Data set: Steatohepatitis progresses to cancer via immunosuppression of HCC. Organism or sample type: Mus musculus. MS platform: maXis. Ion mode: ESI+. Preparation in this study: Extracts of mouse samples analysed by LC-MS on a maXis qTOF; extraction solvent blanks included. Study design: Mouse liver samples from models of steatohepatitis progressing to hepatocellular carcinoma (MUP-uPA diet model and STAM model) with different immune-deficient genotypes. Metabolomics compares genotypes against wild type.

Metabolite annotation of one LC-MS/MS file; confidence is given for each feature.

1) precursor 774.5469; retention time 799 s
(81.0703, 69) C6H9+; (117.0710, 43); (121.0982, 44); (133.0984, 74) C10H13+; (143.0832, 51) C11H11+
(147.1146, 54) C11H15+; (164.0064, 53); (184.0738, 225) C12H10NO+; (292.2994, 70) C20H38N+; (385.2718, 778) C25H37O3+
(386.2820, 180); (390.2780, 373); (391.2793, 76); (508.2842, 122); (633.5265, 175)
(634.5323, 142); (635.5351, 47); (770.5104, 57); (771.5817, 63); (772.5137, 43)
(772.5617, 45); (774.5471, 999)
Annotation: Precursor ion composition C45H77NO7P+; no structure assigned.

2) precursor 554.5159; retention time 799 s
(83.0821, 32); (248.2457, 25); (252.2674, 252) C17H34N+; (253.2726, 63); (264.2684, 999) C18H34N+
(265.2678, 164); (266.2772, 28); (280.2781, 26); (282.2780, 244) C18H36NO+; (283.2842, 51)
(300.2827, 25); (302.2260, 26); (318.2956, 35); (506.4937, 95); (518.4175, 22)
(518.4915, 212) C34H64NO2+; (520.5001, 36); (536.5030, 865) C34H66NO3+; (537.5103, 241); (538.5184, 122)
(539.5187, 47); (554.5214, 28)
Annotation: C34H68NO4+; most likely C34H67NO4 as [M+H]+. No structure assigned. Class: Organooxygen compounds.

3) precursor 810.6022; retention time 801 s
(124.9955, 23); (184.0704, 999) C5H15NO4P+; (185.0754, 60); (186.0750, 39); (810.6010, 405) precursor
Annotation: [M+H]+ of PC 38:4, C46H84NO8P (rule-based lipid annotation). Only the total of carbons and double bonds is known.

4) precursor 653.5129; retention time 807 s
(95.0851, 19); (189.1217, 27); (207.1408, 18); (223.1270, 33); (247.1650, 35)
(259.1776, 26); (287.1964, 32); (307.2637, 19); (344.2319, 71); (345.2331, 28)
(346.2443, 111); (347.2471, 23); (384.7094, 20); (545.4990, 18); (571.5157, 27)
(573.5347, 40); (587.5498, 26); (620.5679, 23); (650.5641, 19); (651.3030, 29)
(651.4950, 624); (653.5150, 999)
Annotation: No annotation.

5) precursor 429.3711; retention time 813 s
(119.0815, 21); (135.0795, 31) C9H11O+; (137.0973, 19); (139.1474, 22) C10H19+; (149.0943, 59) C10H13O+
(163.1095, 23) C11H15O+; (164.0768, 31); (165.0885, 404) C10H13O2+; (166.0925, 46); (173.0936, 20) C12H13O+
(177.0915, 30); (184.0678, 39); (190.0943, 24); (191.1089, 46); (201.1245, 28) C14H17O+
(205.1196, 106) C13H17O2+; (231.0619, 31); (331.2614, 30) C22H35O2+; (377.2596, 27); (383.3625, 20) C28H47+
(427.2984, 68); (429.3694, 999) precursor
Annotation: The ion is C29H49O2+.

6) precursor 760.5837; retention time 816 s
(124.9987, 37); (184.0713, 999) C5H15NO4P+; (185.0743, 76); (757.5515, 30); (758.5653, 24)
(760.5811, 781) precursor
Annotation: phosphatidylcholine; PC 34:1; C42H82NO8P; [M+H]+. Sum composition; the individual chains are not resolved.

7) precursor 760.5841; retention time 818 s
(124.9977, 27); (184.0713, 999) C5H15NO4P+; (185.0754, 68); (757.5601, 45); (758.5518, 34)
(760.5848, 545) precursor
Annotation: phosphatidylcholine; PC 34:1; C42H82NO8P; [M+H]+. Sum composition; the individual chains are not resolved.

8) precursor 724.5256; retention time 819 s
(83.0835, 61) C6H11+; (119.0840, 130) C9H11+; (150.1356, 70); (203.1777, 143) C15H23+; (266.2791, 167) C18H36N+
(279.2644, 182) C19H35O+; (286.8622, 69); (344.2261, 59); (361.2694, 999) C23H37O3+; (362.2696, 250)
(364.2578, 714); (365.2680, 76); (484.2751, 174) C25H43NO6P+; (554.3537, 67) C30H53NO6P+; (583.5063, 263) C39H67O3+
(584.5127, 150) C35H71NO3P+; (608.5250, 69); (616.6725, 63); (685.4295, 76); (716.5118, 67)
(722.6039, 82); (724.5212, 910) precursor
Annotation: C41H75NO7P+; most likely C41H74NO7P as [M+H]+. No structure assigned. Class: Glycerophospholipids.

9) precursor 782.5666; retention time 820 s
(86.0969, 74) C5H12N+; (146.9781, 236); (184.0121, 65) C5H8NNaO3P+; (184.0393, 60); (184.0700, 912)
(283.0288, 45); (317.1676, 55); (419.3564, 53); (467.2758, 46) C22H44O8P+; (467.8022, 46)
(505.3534, 53) C25H55NaO6P+; (577.5192, 96) C37H69O4+; (599.4997, 247); (600.5143, 85); (606.6090, 49)
(609.4664, 44); (647.4964, 44); (688.0101, 46); (723.4912, 250) C39H73NaO8P+; (778.5435, 48)
(779.5187, 57); (782.5679, 999) precursor
Annotation: The ion is C42H82NNaO8P+. Class: Glycerophospholipids. This ion alone may not settle the call.

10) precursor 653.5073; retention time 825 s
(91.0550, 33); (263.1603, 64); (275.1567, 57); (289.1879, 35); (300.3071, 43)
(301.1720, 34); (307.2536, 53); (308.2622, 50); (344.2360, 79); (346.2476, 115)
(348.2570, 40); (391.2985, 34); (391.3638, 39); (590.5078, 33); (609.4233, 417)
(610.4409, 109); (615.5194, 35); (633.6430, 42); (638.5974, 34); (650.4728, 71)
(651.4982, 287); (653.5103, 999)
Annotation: No confident match or formula.

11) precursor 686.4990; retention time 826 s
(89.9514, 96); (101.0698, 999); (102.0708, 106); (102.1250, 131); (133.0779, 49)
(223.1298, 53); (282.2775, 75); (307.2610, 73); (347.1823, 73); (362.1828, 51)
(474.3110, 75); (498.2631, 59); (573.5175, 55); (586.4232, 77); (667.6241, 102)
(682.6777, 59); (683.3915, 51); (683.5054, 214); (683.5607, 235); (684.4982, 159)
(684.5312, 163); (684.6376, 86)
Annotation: Unassigned.

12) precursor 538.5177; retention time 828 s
(252.2649, 71) C17H34N+; (253.2691, 25); (264.2657, 952) C18H34N+; (265.2693, 146); (266.2747, 24)
(282.2780, 157) C18H36NO+; (502.4959, 90) C34H64NO+; (503.4989, 42); (520.5063, 999) C34H66NO2+; (521.5112, 326)
(522.5159, 67)
Annotation: Lipid: Cer 18:1;O2/16:0 (C34H67NO3, [M+H]+). Double-bond positions are not determined.

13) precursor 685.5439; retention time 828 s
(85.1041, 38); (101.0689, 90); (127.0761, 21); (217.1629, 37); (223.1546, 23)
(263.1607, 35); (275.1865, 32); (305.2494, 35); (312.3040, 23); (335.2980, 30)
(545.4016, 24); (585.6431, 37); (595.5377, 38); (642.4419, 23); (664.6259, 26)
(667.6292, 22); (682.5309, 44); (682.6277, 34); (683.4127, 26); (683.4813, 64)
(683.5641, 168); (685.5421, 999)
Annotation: Unassigned.

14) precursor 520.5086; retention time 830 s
(252.2711, 116); (264.2187, 25); (264.2661, 999) C18H34N+; (265.2671, 222); (266.2729, 21)
(282.2785, 153) C18H36NO+; (283.2781, 26); (490.4677, 24); (502.4898, 77) C34H64NO+; (503.5002, 38)
(520.5071, 518) precursor
Annotation: The ion is C34H66NO2+.

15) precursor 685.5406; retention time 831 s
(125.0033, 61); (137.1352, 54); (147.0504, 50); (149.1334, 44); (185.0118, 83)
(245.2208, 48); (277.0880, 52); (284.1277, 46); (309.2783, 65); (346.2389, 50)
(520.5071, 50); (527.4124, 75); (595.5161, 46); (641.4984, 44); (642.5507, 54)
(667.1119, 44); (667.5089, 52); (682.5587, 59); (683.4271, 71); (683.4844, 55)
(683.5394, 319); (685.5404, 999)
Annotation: Unknown.

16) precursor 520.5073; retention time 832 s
(81.0685, 23); (252.2625, 161); (264.2663, 999) C18H34N+; (265.2685, 103); (282.2259, 22)
(282.2738, 197) C18H36NO+; (283.2816, 32); (490.5008, 25); (502.4905, 131) C34H64NO+; (517.3414, 22)
(520.5069, 406) precursor
Annotation: The ion is C34H66NO2+. Class: Sphingolipids.

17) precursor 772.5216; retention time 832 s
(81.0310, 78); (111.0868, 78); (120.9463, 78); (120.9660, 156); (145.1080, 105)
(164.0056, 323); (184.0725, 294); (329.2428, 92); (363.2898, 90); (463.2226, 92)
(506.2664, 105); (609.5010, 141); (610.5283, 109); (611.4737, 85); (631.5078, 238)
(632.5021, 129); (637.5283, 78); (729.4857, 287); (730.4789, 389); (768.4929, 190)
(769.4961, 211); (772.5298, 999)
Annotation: Unknown.

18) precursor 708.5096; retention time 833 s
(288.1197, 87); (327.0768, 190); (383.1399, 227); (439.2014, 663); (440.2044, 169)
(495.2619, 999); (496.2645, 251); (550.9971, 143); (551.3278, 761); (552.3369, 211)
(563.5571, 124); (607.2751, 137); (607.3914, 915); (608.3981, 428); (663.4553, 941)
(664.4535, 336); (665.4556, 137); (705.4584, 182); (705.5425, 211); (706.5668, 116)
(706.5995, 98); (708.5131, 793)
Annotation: Unknown.

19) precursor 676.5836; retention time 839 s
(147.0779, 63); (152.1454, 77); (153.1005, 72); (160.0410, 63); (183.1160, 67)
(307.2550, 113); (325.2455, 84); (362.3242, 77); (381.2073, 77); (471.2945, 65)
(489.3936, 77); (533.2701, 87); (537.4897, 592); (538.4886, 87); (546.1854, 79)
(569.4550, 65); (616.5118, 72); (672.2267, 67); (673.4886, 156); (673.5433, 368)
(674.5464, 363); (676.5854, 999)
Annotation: Not annotated.

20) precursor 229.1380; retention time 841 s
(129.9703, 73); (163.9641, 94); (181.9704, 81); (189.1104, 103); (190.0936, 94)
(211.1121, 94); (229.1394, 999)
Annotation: No annotation.

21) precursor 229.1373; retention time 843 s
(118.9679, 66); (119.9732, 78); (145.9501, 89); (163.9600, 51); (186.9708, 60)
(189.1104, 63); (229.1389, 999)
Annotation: Unknown.

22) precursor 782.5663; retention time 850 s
(86.0958, 52) C5H12N+; (146.9810, 287) C2H5NaO4P+; (152.1186, 45); (183.1894, 44); (184.0719, 999)
(203.1764, 55); (313.2223, 69); (361.2674, 59); (540.3565, 45) C26H55NO8P+; (577.5184, 147) C37H69O4+
(599.4983, 215); (600.4960, 108); (602.6111, 52) C39H81NNaO+; (611.4970, 80); (723.4912, 175) C39H73NaO8P+
(724.4940, 97); (779.5624, 140); (779.6136, 78); (780.5638, 55); (780.6212, 69)
(780.8266, 45); (782.5634, 876) precursor
Annotation: The ion is C42H82NNaO8P+. This ion alone may not settle the call.

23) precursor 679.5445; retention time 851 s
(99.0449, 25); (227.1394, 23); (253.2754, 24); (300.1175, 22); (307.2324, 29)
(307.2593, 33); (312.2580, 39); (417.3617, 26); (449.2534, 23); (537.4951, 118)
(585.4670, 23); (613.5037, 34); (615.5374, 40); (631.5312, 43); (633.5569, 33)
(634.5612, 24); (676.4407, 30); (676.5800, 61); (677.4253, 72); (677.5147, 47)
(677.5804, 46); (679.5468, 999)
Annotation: Not annotated.

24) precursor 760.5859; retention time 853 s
(124.9983, 41) C2H6O4P+; (184.0719, 999) C5H15NO4P+; (185.0767, 54); (264.2658, 29); (409.2701, 20)
(467.3274, 20); (758.5474, 42); (760.5849, 257) precursor
Annotation: phosphatidylcholine; PC 34:1; C42H82NO8P; [M+H]+.

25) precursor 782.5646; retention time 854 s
(86.0948, 82) C5H12N+; (115.0716, 82); (146.9803, 425) C2H5NaO4P+; (184.0708, 527); (264.2623, 101) C16H35NNa+
(505.0117, 66); (577.5045, 93); (599.5008, 296); (600.5013, 75); (613.4793, 166)
(641.5848, 63); (679.6383, 61); (723.4963, 450); (762.6177, 77); (764.5397, 103)
(778.6293, 130); (779.5156, 196); (779.5668, 208); (779.6230, 208); (780.5865, 72)
(780.6387, 98); (782.5678, 999) precursor
Annotation: The ion is C42H82NNaO8P+. Class: Glycerophospholipids. This ion alone may not settle the call.
